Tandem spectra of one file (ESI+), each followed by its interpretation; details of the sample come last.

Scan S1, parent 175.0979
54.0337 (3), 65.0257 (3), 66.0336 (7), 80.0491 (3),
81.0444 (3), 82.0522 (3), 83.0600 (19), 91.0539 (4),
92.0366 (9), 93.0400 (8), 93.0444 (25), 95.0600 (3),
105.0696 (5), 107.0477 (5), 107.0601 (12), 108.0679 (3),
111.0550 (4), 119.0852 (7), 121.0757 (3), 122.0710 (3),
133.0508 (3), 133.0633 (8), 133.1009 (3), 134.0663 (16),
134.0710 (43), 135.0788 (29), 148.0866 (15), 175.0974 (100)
Ion formula C9H11N4+; adduct and structure open. (p = 0.99). RT 11.0 min.
Peaks:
  54.0337 C3H4N+
  66.0336 C4H4N+
  80.0491 C5H6N+ (loss of C4H5N3)
  81.0444 C4H5N2+ (loss of C5H6N2)
  83.0600 C4H7N2+ (loss of C5H4N2)
  91.0539 C7H7+ (loss of C2H4N4)
  92.0366 C5H4N2+•
  93.0444 C5H5N2+ (loss of C4H6N2)
  95.0600 C5H7N2+ (loss of C4H4N2)
  107.0477 C5H5N3+•
  107.0601 C6H7N2+ (loss of C3H4N2)
  121.0757 C7H9N2+ (loss of C2H2N2)
  122.0710 C6H8N3+ (loss of C3H3N)
  133.0508 C6H5N4+ (loss of C3H6)
  133.0633 C7H7N3+•
  134.0710 C7H8N3+ (loss of C2H3N)
  135.0788 C7H9N3+•
  148.0866 C8H10N3+ (loss of HCN)
  175.0974 C9H11N4+ precursor

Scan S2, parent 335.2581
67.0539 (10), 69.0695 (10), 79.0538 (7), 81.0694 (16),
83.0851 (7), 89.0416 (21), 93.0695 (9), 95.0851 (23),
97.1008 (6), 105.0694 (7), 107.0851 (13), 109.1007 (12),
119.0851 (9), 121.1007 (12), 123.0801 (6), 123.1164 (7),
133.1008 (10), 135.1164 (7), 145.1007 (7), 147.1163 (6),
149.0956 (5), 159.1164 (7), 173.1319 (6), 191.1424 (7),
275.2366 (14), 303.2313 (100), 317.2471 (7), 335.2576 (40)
Ion C21H35O3+, likely [M+H]+ of C21H34O3; structure open. (p = 0.86). RT 11.0 min.
Peaks:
  67.0539 C5H7+
  69.0695 C5H9+
  79.0538 C6H7+
  81.0694 C6H9+
  83.0851 C6H11+
  93.0695 C7H9+
  95.0851 C7H11+
  97.1008 C7H13+
  105.0694 C8H9+
  107.0851 C8H11+
  109.1007 C8H13+
  119.0851 C9H11+
  121.1007 C9H13+
  123.0801 C8H11O+
  123.1164 C9H15+
  133.1008 C10H13+
  135.1164 C10H15+
  145.1007 C11H13+
  147.1163 C11H15+
  149.0956 C10H13O+
  159.1164 C12H15+
  173.1319 C13H17+
  191.1424 C13H19O+
  275.2366 C19H31O+ (loss of C2H4O2)
  303.2313 C20H31O2+ (loss of CH4O)
  317.2471 C21H33O2+ (loss of H2O)
  335.2576 C21H35O3+ precursor

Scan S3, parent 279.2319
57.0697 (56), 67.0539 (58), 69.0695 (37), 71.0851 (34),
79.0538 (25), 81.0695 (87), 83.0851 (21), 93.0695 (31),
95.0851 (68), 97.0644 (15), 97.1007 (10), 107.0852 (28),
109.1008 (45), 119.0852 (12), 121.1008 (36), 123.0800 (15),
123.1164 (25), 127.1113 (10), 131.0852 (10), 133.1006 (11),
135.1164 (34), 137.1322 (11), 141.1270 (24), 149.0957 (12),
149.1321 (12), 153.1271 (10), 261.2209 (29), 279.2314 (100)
Ion formula C18H31O2+; adduct and structure open. (p = 1.00). RT 11.1 min.
Peaks:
  57.0697 C4H9+
  67.0539 C5H7+
  69.0695 C5H9+
  71.0851 C5H11+
  79.0538 C6H7+
  81.0695 C6H9+
  83.0851 C6H11+
  93.0695 C7H9+
  95.0851 C7H11+
  97.0644 C6H9O+
  97.1007 C7H13+
  107.0852 C8H11+
  109.1008 C8H13+
  119.0852 C9H11+
  121.1008 C9H13+
  123.0800 C8H11O+
  123.1164 C9H15+
  127.1113 C8H15O+
  131.0852 C10H11+
  133.1006 C10H13+
  135.1164 C10H15+
  137.1322 C10H17+
  141.1270 C9H17O+
  149.0957 C10H13O+
  149.1321 C11H17+
  153.1271 C10H17O+
  261.2209 C18H29O+ (loss of H2O)
  279.2314 C18H31O2+ precursor

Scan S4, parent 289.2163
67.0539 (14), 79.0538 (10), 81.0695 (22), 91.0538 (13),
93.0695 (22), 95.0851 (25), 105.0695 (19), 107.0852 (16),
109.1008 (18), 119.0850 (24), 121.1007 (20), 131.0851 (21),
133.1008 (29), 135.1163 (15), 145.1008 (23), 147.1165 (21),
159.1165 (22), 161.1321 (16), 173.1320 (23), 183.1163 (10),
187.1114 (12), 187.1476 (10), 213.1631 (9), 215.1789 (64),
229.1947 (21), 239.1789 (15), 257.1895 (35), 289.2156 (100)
Ion formula C19H29O2+; adduct and structure open. (p = 1.00). RT 11.1 min.
Peaks:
  67.0539 C5H7+
  79.0538 C6H7+
  81.0695 C6H9+
  91.0538 C7H7+
  93.0695 C7H9+
  95.0851 C7H11+
  105.0695 C8H9+
  107.0852 C8H11+
  109.1008 C8H13+
  119.0850 C9H11+
  121.1007 C9H13+
  131.0851 C10H11+
  133.1008 C10H13+
  135.1163 C10H15+
  145.1008 C11H13+
  147.1165 C11H15+
  159.1165 C12H15+
  161.1321 C12H17+
  173.1320 C13H17+
  187.1114 C13H15O+
  187.1476 C14H19+
  213.1631 C16H21+ (loss of C3H8O2)
  215.1789 C16H23+ (loss of C3H6O2)
  229.1947 C17H25+ (loss of C2H4O2)
  239.1789 C18H23+ (loss of CH6O2)
  257.1895 C18H25O+ (loss of CH4O)
  289.2156 C19H29O2+ precursor

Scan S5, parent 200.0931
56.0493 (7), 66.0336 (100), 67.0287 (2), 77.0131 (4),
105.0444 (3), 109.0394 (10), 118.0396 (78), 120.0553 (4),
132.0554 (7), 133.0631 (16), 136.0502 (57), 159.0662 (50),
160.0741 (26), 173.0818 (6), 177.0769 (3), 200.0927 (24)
Ion formula C10H10N5+; adduct and structure open. (p = 1.00). RT 11.1 min.
Peaks:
  56.0493 C3H6N+
  66.0336 C4H4N+
  77.0131 C4HN2+
  118.0396 C6H4N3+ (loss of C4H6N2)
  120.0553 C6H6N3+ (loss of C4H4N2)
  132.0554 C7H6N3+ (loss of C3H4N2)
  133.0631 C7H7N3+•
  159.0662 C8H7N4+ (loss of C2H3N)
  160.0741 C8H8N4+•
  173.0818 C9H9N4+ (loss of HCN)
  200.0927 C10H10N5+ precursor

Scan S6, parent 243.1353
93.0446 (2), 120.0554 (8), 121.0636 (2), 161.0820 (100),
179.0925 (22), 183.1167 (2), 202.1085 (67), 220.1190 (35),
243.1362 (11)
Ion formula C12H15N6+; adduct and structure open. This ion alone may not settle the call. (p = 0.98). RT 11.1 min.
Peaks:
  120.0554 C6H6N3+
  161.0820 C8H9N4+ (loss of C4H6N2)
  202.1085 C10H12N5+ (loss of C2H3N)
  243.1362 C12H15N6+ precursor

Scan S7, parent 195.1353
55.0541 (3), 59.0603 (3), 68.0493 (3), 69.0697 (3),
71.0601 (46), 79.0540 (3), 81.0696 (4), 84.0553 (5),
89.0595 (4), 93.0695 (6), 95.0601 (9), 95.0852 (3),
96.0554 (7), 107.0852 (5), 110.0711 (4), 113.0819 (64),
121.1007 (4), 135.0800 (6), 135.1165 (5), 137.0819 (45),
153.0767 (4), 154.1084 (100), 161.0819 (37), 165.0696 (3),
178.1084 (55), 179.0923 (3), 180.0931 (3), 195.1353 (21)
Ion formula C8H15N6+; adduct and structure open. (p = 0.99). RT 11.2 min.
Peaks:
  71.0601 C3H7N2+
  84.0553 C3H6N3+
  95.0601 C5H7N2+
  96.0554 C4H6N3+ (loss of C4H9N3)
  113.0819 C4H9N4+ (loss of C4H6N2)
  137.0819 C6H9N4+ (loss of C2H6N2)
  154.1084 C6H12N5+ (loss of C2H3N)
  178.1084 C8H12N5+ (loss of NH3)
  195.1353 C8H15N6+ precursor

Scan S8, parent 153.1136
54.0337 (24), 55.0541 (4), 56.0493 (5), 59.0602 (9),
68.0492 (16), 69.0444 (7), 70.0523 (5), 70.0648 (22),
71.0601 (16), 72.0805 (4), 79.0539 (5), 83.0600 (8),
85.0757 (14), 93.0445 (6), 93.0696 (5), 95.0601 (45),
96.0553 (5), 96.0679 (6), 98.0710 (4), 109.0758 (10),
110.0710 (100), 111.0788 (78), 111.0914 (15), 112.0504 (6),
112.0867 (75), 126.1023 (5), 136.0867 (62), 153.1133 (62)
Ion formula C7H13N4+; adduct and structure open. (p = 0.98). RT 11.2 min.
Peaks:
  54.0337 C3H4N+ (loss of C4H9N3)
  56.0493 C3H6N+ (loss of C4H7N3)
  59.0602 C2H7N2+ (loss of C5H6N2)
  68.0492 C4H6N+ (loss of C3H7N3)
  69.0444 C3H5N2+ (loss of C4H8N2)
  70.0648 C4H8N+ (loss of C3H5N3)
  71.0601 C3H7N2+ (loss of C4H6N2)
  83.0600 C4H7N2+ (loss of C3H6N2)
  85.0757 C4H9N2+ (loss of C3H4N2)
  93.0445 C5H5N2+ (loss of C2H8N2)
  95.0601 C5H7N2+ (loss of C2H6N2)
  96.0553 C4H6N3+ (loss of C3H7N)
  98.0710 C4H8N3+ (loss of C3H5N)
  109.0758 C6H9N2+ (loss of CH4N2)
  110.0710 C5H8N3+ (loss of C2H5N)
  111.0914 C6H11N2+ (loss of CH2N2)
  112.0867 C5H10N3+ (loss of C2H3N)
  126.1023 C6H12N3+ (loss of HCN)
  136.0867 C7H10N3+ (loss of NH3)
  153.1133 C7H13N4+ precursor

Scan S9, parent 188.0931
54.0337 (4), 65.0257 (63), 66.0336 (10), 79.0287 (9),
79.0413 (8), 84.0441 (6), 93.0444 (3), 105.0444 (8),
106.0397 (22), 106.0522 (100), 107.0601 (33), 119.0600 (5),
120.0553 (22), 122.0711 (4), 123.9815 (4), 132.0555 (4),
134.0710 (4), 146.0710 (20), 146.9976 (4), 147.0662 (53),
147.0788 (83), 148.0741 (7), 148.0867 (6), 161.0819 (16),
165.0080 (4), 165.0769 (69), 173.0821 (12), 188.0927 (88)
Ion formula C9H10N5+; adduct and structure open. (p = 0.98). RT 11.2 min.
Peaks:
  54.0337 C3H4N+
  65.0257 C4H3N+•
  66.0336 C4H4N+
  79.0287 C4H3N2+
  105.0444 C6H5N2+ (loss of C3H5N3)
  106.0397 C5H4N3+ (loss of C4H6N2)
  106.0522 C6H6N2+•
  107.0601 C6H7N2+ (loss of C3H3N3)
  119.0600 C7H7N2+ (loss of C2H3N3)
  120.0553 C6H6N3+ (loss of C3H4N2)
  134.0710 C7H8N3+ (loss of C2H2N2)
  146.0710 C8H8N3+ (loss of CH2N2)
  147.0662 C7H7N4+ (loss of C2H3N)
  147.0788 C8H9N3+•
  148.0867 C8H10N3+ (loss of CN2)
  161.0819 C8H9N4+ (loss of HCN)
  188.0927 C9H10N5+ precursor

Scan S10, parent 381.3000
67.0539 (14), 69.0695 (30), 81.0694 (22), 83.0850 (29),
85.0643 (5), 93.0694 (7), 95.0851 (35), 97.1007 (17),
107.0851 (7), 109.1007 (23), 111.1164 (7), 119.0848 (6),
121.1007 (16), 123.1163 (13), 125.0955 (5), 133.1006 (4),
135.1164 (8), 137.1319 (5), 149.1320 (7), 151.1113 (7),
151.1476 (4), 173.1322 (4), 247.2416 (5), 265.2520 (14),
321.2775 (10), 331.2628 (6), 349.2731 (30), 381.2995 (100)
Ion formula C23H41O4+; adduct and structure open. (p = 1.00). RT 11.2 min.
Peaks:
  67.0539 C5H7+
  69.0695 C5H9+
  81.0694 C6H9+
  83.0850 C6H11+
  85.0643 C5H9O+
  93.0694 C7H9+
  95.0851 C7H11+
  97.1007 C7H13+
  107.0851 C8H11+
  109.1007 C8H13+
  111.1164 C8H15+
  119.0848 C9H11+
  121.1007 C9H13+
  123.1163 C9H15+
  125.0955 C8H13O+
  133.1006 C10H13+
  135.1164 C10H15+
  137.1319 C10H17+
  149.1320 C11H17+
  151.1113 C10H15O+
  151.1476 C11H19+
  173.1322 C13H17+
  247.2416 C18H31+
  265.2520 C18H33O+
  321.2775 C21H37O2+ (loss of C2H4O2)
  331.2628 C22H35O2+ (loss of CH6O2)
  349.2731 C22H37O3+ (loss of CH4O)
  381.2995 C23H41O4+ precursor

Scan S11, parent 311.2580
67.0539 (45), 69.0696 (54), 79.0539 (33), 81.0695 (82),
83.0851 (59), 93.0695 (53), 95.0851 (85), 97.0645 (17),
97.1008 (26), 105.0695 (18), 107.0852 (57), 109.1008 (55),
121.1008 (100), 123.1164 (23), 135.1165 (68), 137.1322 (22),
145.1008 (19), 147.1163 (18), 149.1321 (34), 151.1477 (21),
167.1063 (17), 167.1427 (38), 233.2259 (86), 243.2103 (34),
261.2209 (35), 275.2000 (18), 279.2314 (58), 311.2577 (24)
Ion formula C19H35O3+; adduct and structure open. (p = 1.00). RT 11.2 min.
Peaks:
  67.0539 C5H7+
  69.0696 C5H9+
  79.0539 C6H7+
  81.0695 C6H9+
  83.0851 C6H11+
  93.0695 C7H9+
  95.0851 C7H11+
  97.0645 C6H9O+
  97.1008 C7H13+
  105.0695 C8H9+
  107.0852 C8H11+
  109.1008 C8H13+
  121.1008 C9H13+
  123.1164 C9H15+
  135.1165 C10H15+
  137.1322 C10H17+
  145.1008 C11H13+
  147.1163 C11H15+
  149.1321 C11H17+
  151.1477 C11H19+
  167.1063 C10H15O2+
  167.1427 C11H19O+
  233.2259 C17H29+ (loss of C2H6O3)
  243.2103 C18H27+ (loss of CH8O3)
  261.2209 C18H29O+ (loss of CH6O2)
  279.2314 C18H31O2+ (loss of CH4O)
  311.2577 C19H35O3+ precursor

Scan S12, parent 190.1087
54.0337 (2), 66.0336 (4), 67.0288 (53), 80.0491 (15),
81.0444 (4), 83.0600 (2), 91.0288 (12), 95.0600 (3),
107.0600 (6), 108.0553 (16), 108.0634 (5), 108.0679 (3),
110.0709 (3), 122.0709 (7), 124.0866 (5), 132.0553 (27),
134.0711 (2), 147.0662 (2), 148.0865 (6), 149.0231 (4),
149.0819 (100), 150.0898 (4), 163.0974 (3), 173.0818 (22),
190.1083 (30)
Ion formula C9H12N5+; adduct and structure open. (p = 0.99). RT 11.2 min.
Peaks:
  66.0336 C4H4N+
  67.0288 C3H3N2+
  80.0491 C5H6N+
  91.0288 C5H3N2+ (loss of C4H9N3)
  107.0600 C6H7N2+ (loss of C3H5N3)
  108.0553 C5H6N3+ (loss of C4H6N2)
  122.0709 C6H8N3+ (loss of C3H4N2)
  124.0866 C6H10N3+ (loss of C3H2N2)
  132.0553 C7H6N3+ (loss of C2H6N2)
  148.0865 C8H10N3+ (loss of CH2N2)
  149.0819 C7H9N4+ (loss of C2H3N)
  173.0818 C9H9N4+ (loss of NH3)
  190.1083 C9H12N5+ precursor

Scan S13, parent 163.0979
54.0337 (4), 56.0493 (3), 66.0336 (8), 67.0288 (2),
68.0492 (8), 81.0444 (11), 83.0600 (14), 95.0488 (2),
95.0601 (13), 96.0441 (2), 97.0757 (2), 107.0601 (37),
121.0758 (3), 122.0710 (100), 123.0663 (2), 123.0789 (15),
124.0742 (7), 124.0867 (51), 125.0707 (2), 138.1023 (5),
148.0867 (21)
Ion formula C8H11N4+; adduct and structure open. (p = 0.95). RT 11.2 min.
Peaks:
  66.0336 C4H4N+ (loss of C4H7N3)
  68.0492 C4H6N+ (loss of C4H5N3)
  81.0444 C4H5N2+ (loss of C4H6N2)
  83.0600 C4H7N2+ (loss of C4H4N2)
  95.0601 C5H7N2+ (loss of C3H4N2)
  107.0601 C6H7N2+ (loss of C2H4N2)
  122.0710 C6H8N3+ (loss of C2H3N)
  123.0789 C6H9N3+•
  124.0867 C6H10N3+ (loss of C2HN)

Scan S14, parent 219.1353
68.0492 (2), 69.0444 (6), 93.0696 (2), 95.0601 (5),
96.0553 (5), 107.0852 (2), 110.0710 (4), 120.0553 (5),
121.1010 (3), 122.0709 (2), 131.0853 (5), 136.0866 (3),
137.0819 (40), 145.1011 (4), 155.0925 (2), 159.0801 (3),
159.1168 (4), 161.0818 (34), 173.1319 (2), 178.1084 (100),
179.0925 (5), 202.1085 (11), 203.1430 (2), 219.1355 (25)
Ion formula C10H15N6+; adduct and structure open. (p = 1.00). RT 11.3 min.
Peaks:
  69.0444 C3H5N2+
  95.0601 C5H7N2+
  96.0553 C4H6N3+
  120.0553 C6H6N3+ (loss of C4H9N3)
  137.0819 C6H9N4+ (loss of C4H6N2)
  161.0818 C8H9N4+ (loss of C2H6N2)
  178.1084 C8H12N5+ (loss of C2H3N)
  202.1085 C10H12N5+ (loss of NH3)
  219.1355 C10H15N6+ precursor

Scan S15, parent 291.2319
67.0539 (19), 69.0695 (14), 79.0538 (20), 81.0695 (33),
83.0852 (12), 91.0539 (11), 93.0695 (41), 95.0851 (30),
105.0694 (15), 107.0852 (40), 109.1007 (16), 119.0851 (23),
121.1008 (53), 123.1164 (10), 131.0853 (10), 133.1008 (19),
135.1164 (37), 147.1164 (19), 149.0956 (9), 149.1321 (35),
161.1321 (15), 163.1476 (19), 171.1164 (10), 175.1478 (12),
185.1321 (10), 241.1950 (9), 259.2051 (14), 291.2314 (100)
Ion formula C19H31O2+; adduct and structure open. Likely class: Fatty Acyls. (p = 1.00). RT 11.3 min.
Peaks:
  67.0539 C5H7+
  69.0695 C5H9+
  79.0538 C6H7+
  81.0695 C6H9+
  83.0852 C6H11+
  91.0539 C7H7+
  93.0695 C7H9+
  95.0851 C7H11+
  105.0694 C8H9+
  107.0852 C8H11+
  109.1007 C8H13+
  119.0851 C9H11+
  121.1008 C9H13+
  123.1164 C9H15+
  131.0853 C10H11+
  133.1008 C10H13+
  135.1164 C10H15+
  147.1164 C11H15+
  149.0956 C10H13O+
  149.1321 C11H17+
  161.1321 C12H17+
  163.1476 C12H19+
  175.1478 C13H19+
  241.1950 C18H25+ (loss of CH6O2)
  259.2051 C18H27O+ (loss of CH4O)
  291.2314 C19H31O2+ precursor

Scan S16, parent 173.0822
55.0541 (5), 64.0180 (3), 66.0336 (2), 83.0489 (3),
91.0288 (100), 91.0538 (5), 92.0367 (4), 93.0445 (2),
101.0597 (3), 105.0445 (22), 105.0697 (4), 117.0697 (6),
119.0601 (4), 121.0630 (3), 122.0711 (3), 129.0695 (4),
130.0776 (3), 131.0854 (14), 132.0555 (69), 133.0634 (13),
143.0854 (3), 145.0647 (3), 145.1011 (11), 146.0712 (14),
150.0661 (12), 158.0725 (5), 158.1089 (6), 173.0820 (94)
Ion formula C9H9N4+; adduct and structure open. (p = 0.96). RT 11.3 min.
Peaks:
  91.0288 C5H3N2+ (loss of C4H6N2)
  91.0538 C7H7+ (loss of C2H2N4)
  105.0445 C6H5N2+ (loss of C3H4N2)
  132.0555 C7H6N3+ (loss of C2H3N)
  133.0634 C7H7N3+•
  146.0712 C8H8N3+ (loss of HCN)
  173.0820 C9H9N4+ precursor

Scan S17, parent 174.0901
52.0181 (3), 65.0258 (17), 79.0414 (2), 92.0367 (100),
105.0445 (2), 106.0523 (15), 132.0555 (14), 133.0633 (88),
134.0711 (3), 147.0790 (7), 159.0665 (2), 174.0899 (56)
Unknown. RT 11.3 min.

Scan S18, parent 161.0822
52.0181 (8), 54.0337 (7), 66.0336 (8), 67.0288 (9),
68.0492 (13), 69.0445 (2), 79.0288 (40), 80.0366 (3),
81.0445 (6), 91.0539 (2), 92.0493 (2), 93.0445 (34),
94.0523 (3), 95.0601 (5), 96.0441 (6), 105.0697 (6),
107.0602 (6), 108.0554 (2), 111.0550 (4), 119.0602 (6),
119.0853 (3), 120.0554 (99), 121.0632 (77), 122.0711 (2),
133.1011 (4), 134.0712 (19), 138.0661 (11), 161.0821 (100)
Ion formula C8H9N4+; adduct and structure open. (p = 1.00). RT 11.3 min.
Peaks:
  52.0181 C3H2N+
  54.0337 C3H4N+
  66.0336 C4H4N+ (loss of C4H5N3)
  67.0288 C3H3N2+ (loss of C5H6N2)
  68.0492 C4H6N+ (loss of C4H3N3)
  79.0288 C4H3N2+ (loss of C4H6N2)
  81.0445 C4H5N2+ (loss of C4H4N2)
  93.0445 C5H5N2+ (loss of C3H4N2)
  95.0601 C5H7N2+ (loss of C3H2N2)
  107.0602 C6H7N2+ (loss of C2H2N2)
  119.0602 C7H7N2+ (loss of CH2N2)
  120.0554 C6H6N3+ (loss of C2H3N)
  121.0632 C6H7N3+•
  134.0712 C7H8N3+ (loss of HCN)
  161.0821 C8H9N4+ precursor

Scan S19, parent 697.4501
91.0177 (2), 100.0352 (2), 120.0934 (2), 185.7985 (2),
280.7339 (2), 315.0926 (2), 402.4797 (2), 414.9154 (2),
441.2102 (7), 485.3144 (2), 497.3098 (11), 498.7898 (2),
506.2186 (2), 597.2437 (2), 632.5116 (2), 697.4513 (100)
Not annotated. RT 11.4 min.

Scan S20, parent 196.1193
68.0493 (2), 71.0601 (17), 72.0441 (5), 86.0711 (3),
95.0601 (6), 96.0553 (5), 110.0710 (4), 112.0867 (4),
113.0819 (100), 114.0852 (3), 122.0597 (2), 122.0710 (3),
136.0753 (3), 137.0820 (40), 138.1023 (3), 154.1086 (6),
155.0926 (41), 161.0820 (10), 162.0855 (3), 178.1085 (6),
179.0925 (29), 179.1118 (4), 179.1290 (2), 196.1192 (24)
Ion formula C8H14N5O+; adduct and structure open. (p = 0.99). RT 11.4 min.
Peaks:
  71.0601 C3H7N2+
  72.0441 C3H6NO+
  95.0601 C5H7N2+
  96.0553 C4H6N3+
  113.0819 C4H9N4+ (loss of C4H5NO)
  137.0820 C6H9N4+ (loss of C2H5NO)
  154.1086 C6H12N5+ (loss of C2H2O)
  155.0926 C6H11N4O+ (loss of C2H3N)
  161.0820 C8H9N4+ (loss of H2O + NH3)
  178.1085 C8H12N5+ (loss of H2O)
  179.0925 C8H11N4O+ (loss of NH3)
  196.1192 C8H14N5O+ precursor

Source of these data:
Mass spectrometer: Orbitrap Fusion Lumos
Preparation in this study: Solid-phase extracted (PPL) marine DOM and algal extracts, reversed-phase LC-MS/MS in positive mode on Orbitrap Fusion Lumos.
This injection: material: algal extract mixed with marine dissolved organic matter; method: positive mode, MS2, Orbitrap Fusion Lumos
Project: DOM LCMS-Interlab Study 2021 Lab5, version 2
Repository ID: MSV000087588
